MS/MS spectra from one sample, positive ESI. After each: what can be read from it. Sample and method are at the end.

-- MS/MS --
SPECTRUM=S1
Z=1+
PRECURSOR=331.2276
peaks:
81.0704/4 (C6H9+);93.0700/6 (C7H9+);95.0859/5 (C7H11+);107.0854/7 (C8H11+);109.1012/6 (C8H13+);121.1017/4 (C9H13+);123.1169/6 (C9H15+);133.1018/4 (C10H13+);147.1175/5 (C11H15+);149.0966/9 (C10H13O+);
161.1327/12 (C12H17+);163.1119/14 (C11H15O+);171.1167/6 (C13H15+);189.1275/27 (C13H17O+);197.1329/10 (C15H17+);215.1435/18 (C15H19O+);229.1605/5 (C16H21O+);243.2106/6 (C18H27+);253.1953/30 (C19H25+);271.2057/57 (C19H27O+);
313.2178/6 (C21H29O2+);331.2278/100 (C21H31O3+ (precursor))
Assignment: Likely formula C21H30O3 ([M+H]+, ion C21H31O3+). Class: Prenol lipids. Estimated probability 0.94. RT 322 s.
Ranked candidates for C21H30O3 [M+H]+: COC(=O)C1(C)CCCC2(C)C3CC4C(=O)CC3(C=C4C)CCC12, p=0.06; C=CC1(C)CCC2=C(CCC3C(C)(C(=O)OC)CCCC23C)C1=O, p=0.04; not listed, p=0.90

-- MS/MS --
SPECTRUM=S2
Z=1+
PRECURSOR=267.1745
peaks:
98.9843/6;155.0857/12 (C12H11+);181.1015/3;183.0800/4 (C13H11O+);192.0930/4;197.0960/11 (C14H13O+);197.1321/14 (C15H17+);207.1173/14 (C16H15+);209.0967/4;211.1118/5 (C15H15O+);
224.1202/15;225.1278/100 (C16H17O+);252.1505/6;267.1745/96 (C19H23O+ (precursor))
Assignment: Composition C19H23O+; not identified further. Estimated probability 1.00. RT 324 s.

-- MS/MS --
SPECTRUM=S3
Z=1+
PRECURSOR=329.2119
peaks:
171.0804/5 (C12H11O+);187.1119/100 (C13H15O+);199.1118/6 (C14H15O+);213.1279/7 (C15H17O+);227.1433/9 (C16H19O+);269.1901/13 (C19H25O+);329.2128/13 (C21H29O3+ (precursor))
Assignment: Likely formula C21H28O3 ([M+H]+, ion C21H29O3+). Class: Prenol lipids. Estimated probability 0.99. RT 326 s.
Ranked candidates for C21H28O3 [M+H]+: methyl 7-oxodehydroabietate, COC(=O)C1(C)CCCC2(C)c3ccc(C(C)C)cc3C(=O)CC12, p=0.49; COC(=O)C1(C)CCCC2(C)c3cc(O)c(C(C)C)cc3C=CC12, p=0.14; C=C(C)c1cc(O)cc2c1CCC1C(C)(C(=O)OC)CCCC21C, p=0.06; not listed, p=0.31

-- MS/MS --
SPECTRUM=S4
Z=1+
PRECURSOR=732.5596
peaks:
81.0702/28 (C6H9+);83.0858/5 (C6H11+);85.1015/6 (C6H13+);86.0969/4;93.0697/5 (C7H9+);95.0859/31 (C7H11+);97.1011/11 (C7H13+);105.0700/4 (C8H9+);107.0857/6 (C8H11+);109.1012/18 (C8H13+);
113.0001/4;121.1012/5 (C9H13+);135.1175/4;137.1326/3;169.0261/13 (C4H10O5P+);179.1061/5 (C11H15O2+);184.0734/54 (C5H15NO4P+);342.2207/4;371.6871/4;575.5005/19;
586.5468/4;603.5342/100 (C39H71O4+)
Assignment: Level 3: PC 32:1 | C40H78NO8P | [M+H]+. RT 327 s.

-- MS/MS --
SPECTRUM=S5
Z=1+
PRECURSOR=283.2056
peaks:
81.0701/9 (C6H9+);83.0857/27 (C6H11+);87.1218/5;87.9132/5;95.0855/7 (C7H11+);95.8723/5;109.1010/7 (C8H13+);147.8715/6;162.9107/5;171.0804/21 (C12H11O+);
213.1276/100 (C15H17O+);241.1574/18 (C17H21O+);242.2483/9;283.2036/44 (C20H27O+ (precursor))
Assignment: Composition C20H27O+; not identified further. Estimated probability 1.00. RT 332 s.
Ranked candidates for C20H26O [M+H]+: CC(C)=CCCc1c(C)ccc2cc(C(C)C)c(O)cc12, p=0.08; 5,5,9-trimethyl-3-propan-2-yl-7,8-dihydro-6H-anthracen-2-ol, Cc1c2c(cc3cc(C(C)C)c(O)cc13)C(C)(C)CCC2, p=0.07; not listed, p=0.85

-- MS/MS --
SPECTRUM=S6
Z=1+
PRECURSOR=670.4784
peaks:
86.0967/32 (C5H12N+);93.0698/4 (C7H9+);100.1122/100 (C6H14N+);107.0853/5 (C8H11+);121.1013/6 (C9H13+);133.1011/5 (C10H13+);135.1169/6 (C10H15+);144.9087/4;147.1168/6 (C11H15+);169.0724/4;
177.7974/4;199.1759/5;228.1592/17 (C12H22NO3+);229.1945/5 (C17H25+);285.2150/10 (C15H29N2O3+);299.2321/5 (C16H31N2O3+);313.2495/23 (C17H33N2O3+);327.2280/4 (C17H31N2O4+);341.2433/20 (C18H33N2O4+);599.8939/5;
625.4526/41 (C33H61N4O7+);653.4493/31 (C34H61N4O8+)
Assignment: Likely formula C34H60N4O8 ([M+NH4]+, ion C34H64N5O8+). Class: Peptidomimetics. Estimated probability 0.98. RT 335 s.

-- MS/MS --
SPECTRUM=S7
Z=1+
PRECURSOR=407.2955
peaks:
81.0702/7 (C6H9+);83.0859/7 (C6H11+);95.0855/7 (C7H11+);97.1017/7 (C7H13+);107.0854/6 (C8H11+);109.1012/14 (C8H13+);121.1011/6 (C9H13+);123.1165/5 (C9H15+);135.1171/6 (C10H15+);149.0242/4;
149.1316/5 (C11H17+);157.1021/5 (C12H13+);161.1322/4 (C12H17+);173.0959/5 (C12H13O+);199.1115/14 (C14H15O+);227.1441/4 (C16H19O+);237.1295/11 (C17H17O+);265.1595/8 (C19H21O+);281.1555/4 (C19H21O2+);375.2314/4;
389.2841/14 (C28H37O+);407.2967/100 (C28H39O2+ (precursor))
Assignment: Composition C28H39O2+; not identified further. Estimated probability 0.97. RT 339 s.

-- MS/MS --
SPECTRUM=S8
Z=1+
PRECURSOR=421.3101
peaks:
81.0703/6 (C6H9+);91.0543/3 (C7H7+);93.0698/4 (C7H9+);95.0856/14 (C7H11+);107.0858/4 (C8H11+);109.1011/4 (C8H13+);119.0856/6 (C9H11+);121.1013/5 (C9H13+);133.1008/4 (C10H13+);135.1167/5 (C10H15+);
137.1324/4 (C10H17+);149.1328/3 (C11H17+);153.1275/6 (C10H17O+);159.1160/5 (C12H15+);173.1315/3 (C13H17+);187.1118/79 (C13H15O+);227.1427/3;269.1904/17 (C19H25O+);403.2995/14 (C29H39O+);421.3117/100 (C29H41O2+ (precursor))
Assignment: Composition C29H41O2+; not identified further. Class: Prenol lipids. Estimated probability 0.99. RT 342 s.

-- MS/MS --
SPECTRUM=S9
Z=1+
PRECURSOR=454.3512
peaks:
81.0701/2;83.0856/2;89.0598/2;95.0855/3;109.1011/4;121.1012/3;123.1171/3;125.1328/7 (C9H17+);133.0860/6;133.1013/2;
135.1169/25 (C10H15+);149.1324/4 (C11H17+);163.1480/6 (C12H19+);177.1639/35 (C13H21+);189.1639/15 (C14H21+);194.0451/7;203.1800/4 (C15H23+);250.1075/3;259.2421/100 (C19H31+);331.2628/9
Assignment: Likely formula C26H44O5 ([M+NH4]+, ion C26H48NO5+). Class: Prenol lipids. Estimated probability 0.96. RT 342 s.
Ranked candidates for C26H44O5 [M+NH4]+: CC(C)C1=CC2CCC3C(C)(C(=O)OCCOCCOCCO)CCCC3(C)C2CC1 (in silico), p=0.12; not listed, p=0.88

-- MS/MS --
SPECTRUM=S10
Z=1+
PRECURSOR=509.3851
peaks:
81.0701/25 (C6H9+);93.0700/19 (C7H9+);95.0857/71 (C7H11+);97.0650/18 (C6H9O+);97.1014/35 (C7H13+);107.0855/55 (C8H11+);109.1014/51 (C8H13+);111.0805/39 (C7H11O+);113.0961/30 (C7H13O+);121.1014/50 (C9H13+);
123.1171/32 (C9H15+);125.0959/38 (C8H13O+);135.1170/35 (C10H15+);149.1331/35 (C11H17+);153.0912/100 (C9H13O2+);157.0861/24 (C8H13O3+);167.1435/30 (C11H19O+);171.1018/64 (C9H15O3+);175.1482/18 (C13H19+);191.1793/41 (C14H23+);
209.1903/34 (C14H25O+);265.1802/19 (C16H25O3+)
Assignment: Composition C30H53O6+; not identified further. Estimated probability 1.00. RT 343 s.

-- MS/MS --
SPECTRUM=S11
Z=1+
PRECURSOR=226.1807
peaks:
79.0545/33 (C6H7+);81.0701/99 (C6H9+);91.0542/19 (C7H7+);93.0700/38 (C7H9+);95.0856/100 (C7H11+);97.0647/19 (C6H9O+);107.0856/66 (C8H11+);114.9561/38;115.9643/26;116.9720/24;
121.1011/27 (C9H13+);131.0856/55 (C10H11+);132.9670/29;147.1169/20 (C11H15+);149.1328/22 (C11H17+);161.9698/41;163.1481/31 (C12H19+);173.1325/96 (C13H17+);180.1750/21 (C12H22N+);191.1432/29 (C13H19O+);
209.1535/23 (C13H21O2+);226.1806/34 (C13H24NO2+ (precursor))
Assignment: Composition C13H24NO2+; not identified further. Estimated probability 1.00. RT 345 s.

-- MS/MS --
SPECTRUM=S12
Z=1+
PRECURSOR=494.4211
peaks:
81.0702/9 (C6H9+);85.0650/62 (C5H9O+);93.0700/3;95.0855/8 (C7H11+);107.0857/3;109.1014/14 (C8H13+);121.1014/4;123.1170/11 (C9H15+);135.1168/21 (C10H15+);149.1327/30 (C11H17+);
191.1801/24 (C14H23+);205.1953/28 (C15H25+);209.1902/100 (C14H25O+);223.2061/25 (C15H27O+);255.1958/60 (C15H27O3+);477.3969/22 (C30H53O4+)
Assignment: Composition C30H56NO4+; not identified further. Estimated probability 0.92. RT 354 s.

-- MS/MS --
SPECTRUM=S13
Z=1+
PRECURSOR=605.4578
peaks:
93.0701/98 (C7H9+);95.0857/40 (C7H11+);107.0858/34 (C8H11+);109.1013/43 (C8H13+);119.0859/43 (C9H11+);121.1013/35 (C9H13+);133.1013/86 (C10H13+);135.1171/49 (C10H15+);145.1015/57 (C11H13+);147.1172/34 (C11H15+);
159.1174/42 (C12H15+);161.1328/47 (C12H17+);171.1170/40 (C13H15+);173.1327/43 (C13H17+);185.1334/44 (C14H17+);187.1483/39 (C14H19+);201.1637/42 (C15H21+);227.1799/100 (C17H23+);229.1956/62 (C17H25+);241.1953/57 (C18H25+);
273.1856/72 (C18H25O2+);297.2570/60 (C22H33+)
Assignment: Ion formula probably C40H61O4+. Estimated probability 0.85. RT 359 s.

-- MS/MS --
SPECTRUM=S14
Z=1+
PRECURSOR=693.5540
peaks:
86.0966/100 (C5H12N+);132.1017/5 (C6H14NO2+);154.1593/3;155.1181/3;199.1807/11 (C11H23N2O+);200.1649/2;227.1759/6 (C12H23N2O2+);245.1863/29 (C12H25N2O3+);421.3791/16;449.3742/15;
466.3994/2;467.3832/4
Assignment: Likely formula C39H72N4O6 ([M+H]+, ion C39H73N4O6+). Class: Peptidomimetics. Estimated probability 0.94. RT 362 s.

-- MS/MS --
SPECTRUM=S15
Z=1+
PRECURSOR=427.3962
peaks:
81.0700/26 (C6H9+);83.0859/11 (C6H11+);95.0856/33 (C7H11+);97.1014/11 (C7H13+);109.1013/37 (C8H13+);119.0853/7 (C9H11+);121.1012/12 (C9H13+);123.1168/37 (C9H15+);135.1174/9 (C10H15+);137.1328/8 (C10H17+);
149.1326/21 (C11H17+);161.1329/8 (C12H17+);163.1481/7 (C12H19+);177.1641/12 (C13H21+);191.1793/79 (C14H23+);205.1959/6 (C15H25+);217.1962/25 (C16H25+);231.2108/21 (C17H27+);263.2378/13 (C18H31O+);409.3845/100 (C30H49+);
411.0621/6;427.4005/39
Assignment: Likely formula C30H50O ([M+H]+, ion C30H51O+). Estimated probability 0.97. RT 369 s.

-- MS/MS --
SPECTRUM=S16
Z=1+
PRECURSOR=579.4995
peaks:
81.0702/69 (C6H9+);83.0858/77 (C6H11+);93.0701/25 (C7H9+);95.0856/100 (C7H11+);97.1014/79 (C7H13+);105.0702/12 (C8H9+);107.0857/34 (C8H11+);109.1012/72 (C8H13+);111.1167/44 (C8H15+);119.0854/33 (C9H11+);
121.1012/13 (C9H13+);123.1169/36 (C9H15+);133.1013/30 (C10H13+);147.1171/25 (C11H15+);155.1432/24 (C10H19O+);163.1487/13 (C12H19+);189.1639/13 (C14H21+);245.2266/53 (C18H29+);263.2374/56 (C18H31O+);281.2475/36 (C18H33O2+);
299.2563/54 (C18H35O3+);579.5009/57 (C36H67O5+ (precursor))
Assignment: Composition C36H67O5+; not identified further. Another ion of the same compound would help confirm this. Estimated probability 0.91. RT 379 s.

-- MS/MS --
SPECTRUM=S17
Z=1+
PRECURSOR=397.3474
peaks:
75.8807/1;81.0702/19 (C6H9+);83.0855/7 (C6H11+);89.9547/1;95.0854/2 (C7H11+);97.0650/14 (C6H9O+);107.0492/3 (C7H7O+);109.0649/9 (C7H9O+);109.1012/2 (C8H13+);125.1327/3 (C9H17+);
129.1258/1;132.0132/2;157.1012/3 (C12H13+);164.9238/1;268.0405/1;397.3465/100 (C28H45O+ (precursor))
Assignment: Likely formula C28H44O ([M+H]+, ion C28H45O+). Class: Steroids and steroid derivatives. Estimated probability 0.93. RT 413 s.
Ranked candidates for C28H44O [M+H]+: CC(C)C(C)C=CC(C)C1CCC2C3CCC4=CC(=O)CCC4(C)C3CCC12C, p=0.45; CCC(C=CCC1CCC2C3CCC4=CC(=O)CCC4(C)C3CCC12C)C(C)C, p=0.07; CC(C)=CCCC(C)(C)C1CCC2C3CCC4=CC(=O)CCC4(C)C3CCC21C, p=0.04; not listed, p=0.44

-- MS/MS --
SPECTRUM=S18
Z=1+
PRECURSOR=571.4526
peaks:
83.0857/9 (C6H11+);125.1328/24 (C9H17+);147.0809/9;253.1224/24 (C17H17O2+);267.1389/22 (C18H19O2+);279.1392/5 (C19H19O2+);285.2213/10;293.1541/4 (C20H21O2+);294.1611/5;295.1692/100 (C20H23O2+);
309.1835/16 (C21H25O2+);335.2020/4 (C23H27O2+);349.2164/26 (C24H29O2+);389.2477/8 (C27H33O2+);391.2638/54 (C27H35O2+);405.2791/5 (C28H37O2+);431.2928/4 (C30H39O2+);433.3114/93 (C30H41O2+);447.3265/10 (C31H43O2+);473.3414/11 (C33H45O2+);
529.4056/5;571.4548/10 (C40H59O2+ (precursor))
Assignment: Formula C40H58O2, ion [M+H]+. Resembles Podototarin (CC1(C)CCCC2(C)c3cc(-c4cc5c(c(C(C)C)c4O)CCC4C(C)(C)CCCC54C)c(O)c(C(C)C)c3CCC12) but not peak for peak; possibly an isomer. (Prenol lipids). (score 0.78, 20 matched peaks). RT 441 s.

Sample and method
Listed for the study as a whole: Pseudomonas, Bacillus, Melon
Instrument: Q Exactive
Sample metadata: treatment: Bacillus FZB42; material: soil
Title: bacterized plants
Keywords: Bacterized plants
